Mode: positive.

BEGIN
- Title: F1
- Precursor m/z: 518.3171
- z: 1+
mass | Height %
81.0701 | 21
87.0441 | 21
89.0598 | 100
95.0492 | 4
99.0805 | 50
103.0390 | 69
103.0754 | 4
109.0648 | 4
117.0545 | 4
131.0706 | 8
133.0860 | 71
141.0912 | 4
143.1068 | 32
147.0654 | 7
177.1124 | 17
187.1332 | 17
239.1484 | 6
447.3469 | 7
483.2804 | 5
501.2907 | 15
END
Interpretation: Likely formula C22H44O12 ([M+NH4]+, ion C22H48NO12+). (p = 0.99). tR 312 s.

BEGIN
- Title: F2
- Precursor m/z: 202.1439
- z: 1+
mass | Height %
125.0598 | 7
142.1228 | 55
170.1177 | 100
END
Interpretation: Likely formula C10H19NO3 ([M+H]+, ion C10H20NO3+). Class: Fatty Acyls. (p = 0.96). tR 313 s.
Candidates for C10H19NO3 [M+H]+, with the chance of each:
  CCCCNC(=O)CCCC(=O)OC (in silico) (0.06)
  COC(=O)CCCC(=O)NCC(C)C (in silico) (0.05)
  not listed (0.89)

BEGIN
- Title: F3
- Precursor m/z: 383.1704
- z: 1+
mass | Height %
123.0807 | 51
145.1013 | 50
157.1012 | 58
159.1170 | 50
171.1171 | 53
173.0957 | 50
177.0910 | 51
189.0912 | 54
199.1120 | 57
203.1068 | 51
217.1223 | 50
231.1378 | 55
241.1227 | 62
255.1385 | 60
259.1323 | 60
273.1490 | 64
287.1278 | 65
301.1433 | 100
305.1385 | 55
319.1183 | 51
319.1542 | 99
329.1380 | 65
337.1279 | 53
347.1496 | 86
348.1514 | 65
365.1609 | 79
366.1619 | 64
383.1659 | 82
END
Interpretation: The ion is C19H27O8+. (p = 0.98). tR 314 s.

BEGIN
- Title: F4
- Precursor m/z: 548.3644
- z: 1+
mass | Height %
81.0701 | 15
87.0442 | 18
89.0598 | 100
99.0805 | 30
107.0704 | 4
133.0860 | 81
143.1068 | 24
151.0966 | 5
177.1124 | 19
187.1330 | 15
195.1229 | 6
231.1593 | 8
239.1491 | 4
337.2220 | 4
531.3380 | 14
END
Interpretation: Likely formula C24H50O12 ([M+NH4]+, ion C24H54NO12+). (p = 0.99). tR 316 s.

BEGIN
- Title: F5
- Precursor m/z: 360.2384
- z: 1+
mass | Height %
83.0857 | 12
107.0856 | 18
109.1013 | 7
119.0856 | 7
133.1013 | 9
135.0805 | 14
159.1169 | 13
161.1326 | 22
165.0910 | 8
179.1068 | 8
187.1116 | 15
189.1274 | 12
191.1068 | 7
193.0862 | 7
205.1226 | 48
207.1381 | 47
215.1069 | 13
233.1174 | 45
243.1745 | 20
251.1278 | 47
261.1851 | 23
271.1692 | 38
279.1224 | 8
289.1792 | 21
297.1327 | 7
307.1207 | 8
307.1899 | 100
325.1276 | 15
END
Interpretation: Likely formula C18H30O6 ([M+NH4]+, ion C18H34NO6+). (p = 0.90). tR 317 s.

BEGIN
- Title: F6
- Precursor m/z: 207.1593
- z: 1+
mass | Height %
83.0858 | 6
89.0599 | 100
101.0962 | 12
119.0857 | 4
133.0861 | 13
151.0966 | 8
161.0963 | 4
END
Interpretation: C10H22O4, seen as [M+H]+; assigned to Triethylene glycol monobutyl ether, CCCCOCCOCCOCCO. Class: Organooxygen compounds. (p = 0.95). tR 318 s.
Candidates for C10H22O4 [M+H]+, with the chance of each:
  Triethylene glycol monobutyl ether, CCCCOCCOCCOCCO (0.95)
  not listed (0.05)

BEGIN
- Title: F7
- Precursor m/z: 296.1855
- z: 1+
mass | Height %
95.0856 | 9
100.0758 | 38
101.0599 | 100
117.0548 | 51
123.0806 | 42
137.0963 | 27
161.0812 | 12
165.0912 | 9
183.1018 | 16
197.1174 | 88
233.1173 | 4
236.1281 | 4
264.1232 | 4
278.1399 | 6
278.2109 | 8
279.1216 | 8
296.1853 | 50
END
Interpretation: The ion is C16H26NO4+. (p = 0.98). tR 319 s.

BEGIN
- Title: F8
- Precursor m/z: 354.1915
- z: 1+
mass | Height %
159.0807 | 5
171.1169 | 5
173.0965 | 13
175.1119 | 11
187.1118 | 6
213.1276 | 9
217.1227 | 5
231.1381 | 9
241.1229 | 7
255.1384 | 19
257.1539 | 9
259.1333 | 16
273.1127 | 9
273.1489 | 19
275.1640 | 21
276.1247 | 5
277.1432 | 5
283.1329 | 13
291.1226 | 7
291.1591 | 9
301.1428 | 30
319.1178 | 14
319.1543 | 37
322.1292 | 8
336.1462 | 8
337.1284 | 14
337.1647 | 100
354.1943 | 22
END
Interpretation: The ion is C18H28NO6+. (p = 1.00). tR 320 s.

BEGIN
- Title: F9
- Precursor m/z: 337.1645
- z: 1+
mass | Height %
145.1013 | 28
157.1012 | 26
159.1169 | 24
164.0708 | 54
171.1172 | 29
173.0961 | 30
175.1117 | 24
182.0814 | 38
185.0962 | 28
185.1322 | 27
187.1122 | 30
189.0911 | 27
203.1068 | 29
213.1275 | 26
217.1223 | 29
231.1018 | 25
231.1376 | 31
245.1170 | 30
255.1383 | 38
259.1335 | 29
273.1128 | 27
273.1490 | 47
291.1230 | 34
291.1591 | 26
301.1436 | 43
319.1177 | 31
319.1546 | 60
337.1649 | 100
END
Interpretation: The ion is C18H25O6+. (p = 1.00) May be an in-source fragment of F8. tR 320 s.

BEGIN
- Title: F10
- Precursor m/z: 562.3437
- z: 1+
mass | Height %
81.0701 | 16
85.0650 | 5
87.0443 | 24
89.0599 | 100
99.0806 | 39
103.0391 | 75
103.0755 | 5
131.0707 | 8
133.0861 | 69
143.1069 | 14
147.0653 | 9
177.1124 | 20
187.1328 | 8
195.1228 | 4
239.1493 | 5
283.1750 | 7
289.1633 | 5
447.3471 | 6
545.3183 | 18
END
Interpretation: Likely formula C24H48O13 ([M+NH4]+, ion C24H52NO13+). (p = 1.00). tR 321 s.

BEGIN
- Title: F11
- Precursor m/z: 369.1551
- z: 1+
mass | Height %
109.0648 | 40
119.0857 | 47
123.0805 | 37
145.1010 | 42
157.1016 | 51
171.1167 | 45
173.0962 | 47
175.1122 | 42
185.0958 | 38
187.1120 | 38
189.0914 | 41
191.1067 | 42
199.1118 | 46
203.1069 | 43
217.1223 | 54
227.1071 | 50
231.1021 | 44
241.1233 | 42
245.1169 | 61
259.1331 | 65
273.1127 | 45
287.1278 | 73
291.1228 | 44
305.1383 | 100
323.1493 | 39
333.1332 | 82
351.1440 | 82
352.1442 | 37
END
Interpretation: The ion is C18H25O8+. (p = 1.00). tR 322 s.

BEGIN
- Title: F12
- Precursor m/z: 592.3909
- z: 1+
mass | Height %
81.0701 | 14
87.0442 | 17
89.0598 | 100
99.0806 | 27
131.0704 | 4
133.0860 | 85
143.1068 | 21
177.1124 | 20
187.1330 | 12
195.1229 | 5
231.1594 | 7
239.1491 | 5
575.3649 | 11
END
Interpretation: Likely formula C26H54O13 ([M+NH4]+, ion C26H58NO13+). Class: Organooxygen compounds. (p = 0.99). tR 324 s.

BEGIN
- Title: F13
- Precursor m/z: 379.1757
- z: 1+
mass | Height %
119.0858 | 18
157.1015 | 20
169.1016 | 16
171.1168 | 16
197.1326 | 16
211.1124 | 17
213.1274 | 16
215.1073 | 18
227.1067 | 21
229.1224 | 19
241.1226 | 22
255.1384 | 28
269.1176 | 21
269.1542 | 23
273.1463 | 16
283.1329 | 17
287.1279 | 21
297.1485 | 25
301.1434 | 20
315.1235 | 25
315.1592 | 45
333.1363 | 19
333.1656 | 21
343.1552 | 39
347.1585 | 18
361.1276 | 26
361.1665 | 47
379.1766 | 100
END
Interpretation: Likely formula C20H26O7 ([M+H]+, ion C20H27O7+). (p = 0.92). tR 327 s.

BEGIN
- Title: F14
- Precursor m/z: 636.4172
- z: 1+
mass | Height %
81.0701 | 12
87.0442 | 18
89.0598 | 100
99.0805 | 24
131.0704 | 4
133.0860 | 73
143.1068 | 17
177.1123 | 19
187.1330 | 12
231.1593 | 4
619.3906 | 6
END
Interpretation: Likely formula C28H58O14 ([M+NH4]+, ion C28H62NO14+). (p = 0.99). tR 332 s.

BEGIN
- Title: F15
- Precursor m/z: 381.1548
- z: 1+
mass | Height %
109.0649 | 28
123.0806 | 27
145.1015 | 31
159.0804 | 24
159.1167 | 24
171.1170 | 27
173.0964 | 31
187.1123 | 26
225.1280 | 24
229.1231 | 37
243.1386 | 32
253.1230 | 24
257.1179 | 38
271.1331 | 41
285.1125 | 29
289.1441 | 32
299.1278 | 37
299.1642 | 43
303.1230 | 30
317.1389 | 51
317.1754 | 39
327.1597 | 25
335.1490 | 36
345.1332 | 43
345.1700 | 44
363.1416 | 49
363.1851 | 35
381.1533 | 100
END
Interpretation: Likely formula C19H24O8 ([M+H]+, ion C19H25O8+). (p = 0.93). tR 333 s.

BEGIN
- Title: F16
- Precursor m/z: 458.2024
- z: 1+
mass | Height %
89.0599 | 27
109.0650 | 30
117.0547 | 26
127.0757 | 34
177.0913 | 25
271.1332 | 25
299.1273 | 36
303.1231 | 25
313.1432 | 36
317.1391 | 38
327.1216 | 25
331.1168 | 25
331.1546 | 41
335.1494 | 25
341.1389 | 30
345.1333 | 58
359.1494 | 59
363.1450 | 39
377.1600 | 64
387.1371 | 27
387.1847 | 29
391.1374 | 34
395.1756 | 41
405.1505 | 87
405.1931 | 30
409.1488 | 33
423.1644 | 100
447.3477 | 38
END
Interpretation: Likely formula C21H28O10 ([M+NH4]+, ion C21H32NO10+). (p = 0.96). tR 334 s.

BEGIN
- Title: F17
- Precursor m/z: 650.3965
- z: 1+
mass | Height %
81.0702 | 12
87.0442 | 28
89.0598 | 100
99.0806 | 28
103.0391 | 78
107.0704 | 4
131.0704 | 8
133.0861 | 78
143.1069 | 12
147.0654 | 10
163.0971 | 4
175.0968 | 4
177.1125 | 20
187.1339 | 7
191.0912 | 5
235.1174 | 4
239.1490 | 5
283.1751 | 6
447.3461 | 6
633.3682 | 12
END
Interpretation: Likely formula C28H56O15 ([M+NH4]+, ion C28H60NO15+). (p = 0.96). tR 336 s.

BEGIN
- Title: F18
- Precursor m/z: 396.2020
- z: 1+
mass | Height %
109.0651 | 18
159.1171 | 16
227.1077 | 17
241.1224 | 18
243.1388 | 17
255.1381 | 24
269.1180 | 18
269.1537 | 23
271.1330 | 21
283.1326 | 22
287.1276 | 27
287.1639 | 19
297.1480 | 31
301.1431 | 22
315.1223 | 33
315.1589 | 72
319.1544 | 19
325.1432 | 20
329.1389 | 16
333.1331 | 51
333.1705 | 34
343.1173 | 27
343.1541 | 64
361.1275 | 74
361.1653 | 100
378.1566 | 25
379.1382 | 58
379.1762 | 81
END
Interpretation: Likely formula C20H26O7 ([M+NH4]+, ion C20H30NO7+). (p = 0.96). tR 338 s.

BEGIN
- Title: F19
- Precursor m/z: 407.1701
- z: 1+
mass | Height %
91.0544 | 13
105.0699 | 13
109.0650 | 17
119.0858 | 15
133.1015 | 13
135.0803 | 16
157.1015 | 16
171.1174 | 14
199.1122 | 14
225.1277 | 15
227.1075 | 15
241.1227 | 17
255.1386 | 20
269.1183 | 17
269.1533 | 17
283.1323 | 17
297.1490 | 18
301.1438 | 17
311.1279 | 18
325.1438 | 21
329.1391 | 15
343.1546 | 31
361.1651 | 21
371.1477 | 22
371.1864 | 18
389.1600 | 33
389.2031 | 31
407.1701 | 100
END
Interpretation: The ion is C21H27O8+. (p = 1.00). tR 339 s.

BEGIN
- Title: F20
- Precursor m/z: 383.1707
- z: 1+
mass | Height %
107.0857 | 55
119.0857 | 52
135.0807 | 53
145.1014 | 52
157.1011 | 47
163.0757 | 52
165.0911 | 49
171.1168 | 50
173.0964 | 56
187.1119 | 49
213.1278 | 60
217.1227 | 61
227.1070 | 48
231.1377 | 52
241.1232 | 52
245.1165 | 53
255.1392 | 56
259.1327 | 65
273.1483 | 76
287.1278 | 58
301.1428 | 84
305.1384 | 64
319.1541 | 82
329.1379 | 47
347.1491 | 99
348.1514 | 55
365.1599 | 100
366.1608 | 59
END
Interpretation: Unassigned. tR 340 s.

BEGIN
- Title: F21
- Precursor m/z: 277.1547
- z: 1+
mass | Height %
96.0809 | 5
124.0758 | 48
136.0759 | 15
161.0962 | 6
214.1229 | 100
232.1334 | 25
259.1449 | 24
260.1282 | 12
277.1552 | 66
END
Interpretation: The ion is C15H21N2O3+. (p = 0.98). tR 341 s.

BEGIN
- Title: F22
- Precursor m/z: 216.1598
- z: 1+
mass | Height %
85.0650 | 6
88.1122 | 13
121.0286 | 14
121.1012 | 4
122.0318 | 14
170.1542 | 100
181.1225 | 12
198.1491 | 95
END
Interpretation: Likely formula C11H21NO3 ([M+H]+, ion C11H22NO3+). (p = 0.98). tR 341 s.
Candidates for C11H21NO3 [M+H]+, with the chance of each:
  6-oxo-6-(pentylamino)hexanoic acid, CCCCCNC(=O)CCCCC(=O)O (0.39)
  6-(3-methylbutylamino)-6-oxohexanoic acid, CC(C)CCNC(=O)CCCCC(=O)O (0.19)
  6-(2-methylbutylamino)-6-oxohexanoic acid, CCC(C)CNC(=O)CCCCC(=O)O (0.09)
  not listed (0.33)

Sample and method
Study organism: Coral reef
Material: seawater exudate (dissolved organic matter)
Setting: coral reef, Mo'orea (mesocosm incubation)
Project: IIN - Coral Reef Metabolites Moorea
